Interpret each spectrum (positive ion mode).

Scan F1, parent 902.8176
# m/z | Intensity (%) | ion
95.0855 | 21.3 | C7H11+
97.1011 | 10.2 | C7H13+
109.1011 | 15.8 | C8H13+
121.1011 | 13.3 | C9H13+
123.1167 | 8.7 | C9H15+
135.1166 | 11.9 | C10H15+
265.2519 | 15.9 | C18H33O+
339.2886 | 10.6 | C21H39O3+
577.5182 | 20.6 | C37H69O4+
579.5338 | 8.9 | C37H71O4+
601.5184 | 23.6 | C39H69O4+
603.5336 | 100.0 | C39H71O4+
605.5494 | 18.5 | C39H73O4+
629.5485 | 23.3 | C41H73O4+
Assignment: Lipid: TG 54:3 (C57H104O6, [M+NH4]+). tR 71.0 min.

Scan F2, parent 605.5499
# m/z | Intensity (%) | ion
93.0701 | 11.6 | C7H9+
95.0857 | 100.0 | C7H11+
97.1014 | 53.7 | C7H13+
107.0857 | 11.3 | C8H11+
109.1013 | 68.0 | C8H13+
111.1169 | 24.5 | C8H15+
121.1013 | 34.2 | C9H13+
123.1169 | 35.9 | C9H15+
135.1169 | 33.2 | C10H15+
137.1325 | 15.0 | C10H17+
149.1325 | 17.5 | C11H17+
265.2524 | 15.5 | C18H33O+
293.2836 | 8.8 | C20H37O+
605.5502 | 66.5 | precursor
Assignment: Ion formula C39H73O4+; adduct and structure open. Class: Glycerolipids. (p = 0.96). tR 71.4 min.

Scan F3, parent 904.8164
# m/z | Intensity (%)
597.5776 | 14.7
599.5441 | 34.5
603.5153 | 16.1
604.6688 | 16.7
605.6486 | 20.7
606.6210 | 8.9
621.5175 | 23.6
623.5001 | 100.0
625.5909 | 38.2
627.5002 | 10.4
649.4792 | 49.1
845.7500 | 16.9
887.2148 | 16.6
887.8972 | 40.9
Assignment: No confident match or formula. tR 70.3 min.

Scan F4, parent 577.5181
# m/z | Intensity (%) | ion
95.0857 | 81.4 | C7H11+
97.1013 | 39.3 | C7H13+
107.0856 | 10.4 | C8H11+
109.1013 | 55.5 | C8H13+
111.1169 | 15.6 | C8H15+
121.1013 | 31.2 | C9H13+
123.1169 | 27.0 | C9H15+
135.1168 | 31.5 | C10H15+
137.1325 | 11.7 | C10H17+
149.1324 | 16.0 | C11H17+
239.2366 | 15.1 | C16H31O+
247.2421 | 12.0 | C18H31+
265.2524 | 22.6 | C18H33O+
577.5185 | 100.0 | precursor
Assignment: Ion formula C37H69O4+; adduct and structure open. Class: Glycerolipids. (p = 1.00). tR 70.9 min.

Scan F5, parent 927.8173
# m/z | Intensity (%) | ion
93.0700 | 38.8 | C7H9+
95.0856 | 100.0 | C7H11+
97.1012 | 32.2 | C7H13+
107.0856 | 38.7 | C8H11+
109.1012 | 65.8 | C8H13+
111.1167 | 14.4 | C8H15+
121.1011 | 62.5 | C9H13+
123.1168 | 26.4 | C9H15+
133.1011 | 15.7 | C10H13+
135.1167 | 47.9 | C10H15+
149.1323 | 25.4 | C11H17+
163.1478 | 17.1 | C12H19+
265.2523 | 19.2 | C18H33O+
628.5363 | 25.1 | 
Assignment: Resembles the [M+NH4]+ spectrum of TG 54:5 (m/z 898.7858); the precursor differs by +CH3N. Ion C58H107N2O6+, neutral C58H103NO6. The link is tentative. tR 70.2 min.

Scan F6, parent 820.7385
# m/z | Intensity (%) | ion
95.0856 | 22.4 | C7H11+
97.1013 | 11.4 | C7H13+
109.1012 | 16.4 | C8H13+
121.1012 | 10.9 | C9H13+
123.1168 | 10.5 | C9H15+
135.1167 | 9.3 | C10H15+
184.0730 | 40.0 | 
237.2209 | 12.5 | C16H29O+
265.2523 | 16.2 | C18H33O+
521.4554 | 100.0 | C33H61O4+
547.4730 | 10.7 | C35H63O4+
549.4874 | 72.4 | C35H65O4+
575.5027 | 52.5 | C37H67O4+
603.5342 | 20.6 | C39H71O4+
Assignment: Level 3: TG 48:2 | C51H94O6 | [M+NH4]+. tR 68.9 min.

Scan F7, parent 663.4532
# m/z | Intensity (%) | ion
439.2026 | 15.5 | C26H32O4P+
495.2650 | 100.0 | C30H40O4P+
551.3276 | 58.1 | C34H48O4P+
607.3896 | 13.2 | C38H56O4P+
Assignment: C42H63O4P, seen as [M+H]+. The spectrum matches Tris(2,4-di-tert-butylphenyl)phosphate, CC(C)(C)c1ccc(OP(=O)(Oc2ccc(C(C)(C)C)cc2C(C)(C)C)Oc2ccc(C(C)(C)C)cc2C(C)(C)C)c(C(C)(C)C)c1 (MSI level 2). tR 70.0 min.

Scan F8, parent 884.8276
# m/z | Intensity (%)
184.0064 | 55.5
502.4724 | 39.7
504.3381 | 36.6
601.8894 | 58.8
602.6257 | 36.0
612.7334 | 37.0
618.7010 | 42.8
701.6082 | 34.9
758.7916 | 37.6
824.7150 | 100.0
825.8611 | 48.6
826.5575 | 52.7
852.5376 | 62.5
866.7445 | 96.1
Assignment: No annotation. tR 69.7 min.

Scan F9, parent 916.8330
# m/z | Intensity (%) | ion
95.0856 | 15.9 | C7H11+
97.1013 | 9.6 | C7H13+
109.1012 | 11.9 | C8H13+
111.1168 | 5.5 | C8H15+
121.1012 | 9.6 | C9H13+
123.1167 | 4.9 | C9H15+
135.1167 | 10.6 | C10H15+
149.1323 | 6.9 | C11H17+
265.2523 | 18.0 | C18H33O+
279.2680 | 8.2 | C19H35O+
589.5177 | 13.0 | C38H69O4+
603.5341 | 47.9 | C39H71O4+
617.5498 | 100.0 | C40H73O4+
631.5648 | 9.6 | C41H75O4+
Assignment: Lipid: TG 55:3 (C58H106O6, [M+NH4]+). tR 71.0 min.

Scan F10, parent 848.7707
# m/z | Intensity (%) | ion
95.0855 | 23.2 | C7H11+
97.1012 | 12.6 | C7H13+
109.1012 | 20.3 | C8H13+
121.1011 | 12.4 | C9H13+
123.1167 | 12.8 | C9H15+
135.1165 | 12.9 | C10H15+
239.2373 | 11.3 | C16H31O+
265.2522 | 11.5 | C18H33O+
313.2731 | 12.5 | C19H37O3+
549.4871 | 76.9 | C35H65O4+
551.5017 | 36.9 | C35H67O4+
575.5027 | 100.0 | C37H67O4+
577.5178 | 77.8 | C37H69O4+
603.5352 | 13.9 | C39H71O4+
Assignment: Lipid: TG 50:2 (C53H98O6, [M+NH4]+). tR 70.1 min.

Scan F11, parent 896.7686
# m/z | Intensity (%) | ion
93.0699 | 7.5 | C7H9+
95.0856 | 22.5 | C7H11+
107.0856 | 6.4 | C8H11+
109.1012 | 13.8 | C8H13+
121.1011 | 9.7 | C9H13+
123.1168 | 8.9 | C9H15+
135.1169 | 6.7 | C10H15+
149.1322 | 6.3 | C11H17+
163.1478 | 6.7 | C12H19+
184.0729 | 33.5 | 
245.2258 | 5.9 | C18H29+
263.2365 | 20.1 | C18H31O+
337.2733 | 5.9 | C21H37O3+
599.5023 | 100.0 | C39H67O4+
Assignment: Level 3: TG 54:6 | C57H98O6 | [M+NH4]+. tR 68.6 min.

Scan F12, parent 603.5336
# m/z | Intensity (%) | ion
93.0701 | 30.5 | C7H9+
95.0857 | 100.0 | C7H11+
97.1014 | 51.4 | C7H13+
107.0857 | 27.1 | C8H11+
109.1014 | 63.2 | C8H13+
111.1170 | 19.7 | C8H15+
121.1013 | 68.4 | C9H13+
123.1170 | 21.5 | C9H15+
135.1169 | 60.3 | C10H15+
137.1326 | 8.3 | C10H17+
149.1325 | 27.3 | C11H17+
163.1482 | 9.8 | C12H19+
247.2421 | 11.3 | C18H31+
265.2526 | 14.3 | C18H33O+
Assignment: Ion formula C39H71O4+; adduct and structure open. (p = 1.00). tR 70.7 min.

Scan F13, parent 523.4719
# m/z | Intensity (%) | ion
95.0857 | 100.0 | C7H11+
97.1013 | 21.9 | C7H13+
109.1013 | 64.3 | C8H13+
111.1169 | 10.8 | C8H15+
123.1169 | 29.6 | C9H15+
137.1325 | 12.0 | C10H17+
151.1482 | 3.9 | 
211.2055 | 7.5 | C14H27O+
239.2369 | 4.2 | C16H31O+
523.4691 | 11.4 | precursor
Assignment: Ion formula C33H63O4+; adduct and structure open. (p = 0.96). tR 69.9 min.

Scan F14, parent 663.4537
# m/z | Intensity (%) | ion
439.2026 | 15.4 | C26H32O4P+
495.2650 | 100.0 | C30H40O4P+
551.3276 | 51.2 | C34H48O4P+
607.3897 | 11.2 | C38H56O4P+
Assignment: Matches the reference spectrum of Tris(2,4-di-tert-butylphenyl)phosphate. Formula C42H63O4P, ion [M+H]+, structure CC(C)(C)c1ccc(OP(=O)(Oc2ccc(C(C)(C)C)cc2C(C)(C)C)Oc2ccc(C(C)(C)C)cc2C(C)(C)C)c(C(C)(C)C)c1. Belongs to Organic acids and derivatives > Organic phosphoric acids and derivatives. tR 71.0 min.

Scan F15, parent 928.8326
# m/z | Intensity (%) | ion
289.2590 | 2.8 | 
315.3183 | 2.5 | 
577.5521 | 7.1 | 
579.5958 | 16.9 | 
601.5259 | 5.1 | 
603.5980 | 12.4 | 
605.6484 | 25.5 | 
627.5256 | 33.1 | 
629.5712 | 35.8 | C38H77O6+
631.5953 | 5.4 | 
655.6344 | 18.4 | 
893.8154 | 7.1 | 
911.8081 | 100.0 | C59H107O6+
912.5256 | 3.5 | 
Assignment: Ion formula C59H110NO6+; adduct and structure open. Class: Glycerolipids. (p = 1.00). tR 71.2 min.

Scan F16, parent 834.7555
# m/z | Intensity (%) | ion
95.0856 | 28.0 | C7H11+
97.1012 | 15.3 | C7H13+
109.1012 | 21.9 | C8H13+
121.1011 | 14.9 | C9H13+
123.1167 | 15.0 | C9H15+
135.1167 | 15.8 | C10H15+
184.0729 | 36.8 | 
265.2520 | 16.5 | C18H33O+
535.4712 | 100.0 | C34H63O4+
549.4870 | 60.1 | C35H65O4+
561.4860 | 23.3 | C36H65O4+
563.5020 | 64.6 | C36H67O4+
575.5021 | 42.2 | C37H67O4+
589.5173 | 43.7 | C38H69O4+
Assignment: triacylglycerol; TG 49:2; C52H96O6; [M+NH4]+. tR 69.4 min.

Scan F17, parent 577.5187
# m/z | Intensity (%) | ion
93.0700 | 11.3 | C7H9+
95.0856 | 84.2 | C7H11+
97.1013 | 40.2 | C7H13+
109.1013 | 58.3 | C8H13+
111.1168 | 16.6 | C8H15+
121.1012 | 35.1 | C9H13+
123.1168 | 28.1 | C9H15+
135.1168 | 34.2 | C10H15+
137.1324 | 13.3 | C10H17+
149.1324 | 17.0 | C11H17+
239.2366 | 16.1 | C16H31O+
247.2419 | 11.9 | C18H31+
265.2523 | 25.6 | C18H33O+
577.5181 | 100.0 | precursor
Assignment: Ion formula C37H69O4+; adduct and structure open. Class: Glycerolipids. (p = 1.00). tR 69.9 min.

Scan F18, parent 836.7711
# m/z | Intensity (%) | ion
95.0857 | 28.9 | C7H11+
97.1013 | 14.4 | C7H13+
109.1012 | 19.4 | C8H13+
111.1170 | 8.3 | C8H15+
123.1169 | 13.2 | C9H15+
184.0728 | 18.8 | 
239.2369 | 8.7 | C16H31O+
265.2521 | 15.0 | C18H33O+
537.4871 | 100.0 | C34H65O4+
549.4869 | 39.1 | C35H65O4+
563.5024 | 79.4 | C36H67O4+
565.5178 | 17.6 | C36H69O4+
577.5187 | 70.3 | C37H69O4+
591.5340 | 23.7 | C38H71O4+
Assignment: Lipid: TG 49:1 (C52H98O6, [M+NH4]+). tR 70.1 min.

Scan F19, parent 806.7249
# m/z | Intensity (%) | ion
95.0856 | 32.2 | C7H11+
109.1012 | 23.2 | C8H13+
121.1012 | 20.0 | C9H13+
123.1169 | 16.2 | C9H15+
135.1167 | 20.0 | C10H15+
184.0729 | 100.0 | 
185.0766 | 25.6 | 
186.0773 | 18.0 | 
507.4391 | 75.8 | C32H59O4+
521.4551 | 58.5 | C33H61O4+
535.4713 | 68.7 | C34H63O4+
547.4711 | 17.3 | C35H63O4+
561.4875 | 33.5 | C36H65O4+
589.5173 | 25.4 | C38H69O4+
Assignment: [M+NH4]+ of TG 47:2, C50H92O6 (rule-based lipid annotation). tR 68.5 min.

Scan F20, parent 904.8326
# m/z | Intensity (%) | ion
95.0857 | 21.3 | C7H11+
97.1013 | 12.1 | C7H13+
109.1013 | 15.8 | C8H13+
111.1168 | 6.2 | C8H15+
121.1013 | 8.4 | C9H13+
123.1168 | 9.7 | C9H15+
135.1169 | 9.2 | C10H15+
239.2363 | 6.9 | C16H31O+
265.2522 | 17.6 | C18H33O+
293.2837 | 9.9 | C20H37O+
577.5187 | 65.6 | C37H69O4+
603.5344 | 26.5 | C39H71O4+
605.5500 | 100.0 | C39H73O4+
631.5654 | 50.9 | C41H75O4+
Assignment: Level 3: TG 54:2 | C57H106O6 | [M+NH4]+. tR 71.3 min.

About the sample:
Organism: Homo sapiens
Acquired on: LTQ Orbitrap Velos
Preparation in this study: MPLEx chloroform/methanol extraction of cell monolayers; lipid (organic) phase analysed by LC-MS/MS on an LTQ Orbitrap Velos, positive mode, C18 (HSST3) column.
Time: 0 h
Strain: Calu-3
Method: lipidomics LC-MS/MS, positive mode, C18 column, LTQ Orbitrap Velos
Treatment: pandemic H1N1 influenza virus (Cal04)
Extract: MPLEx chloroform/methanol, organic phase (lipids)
Material: cultured lung cells, lipid extract
Title: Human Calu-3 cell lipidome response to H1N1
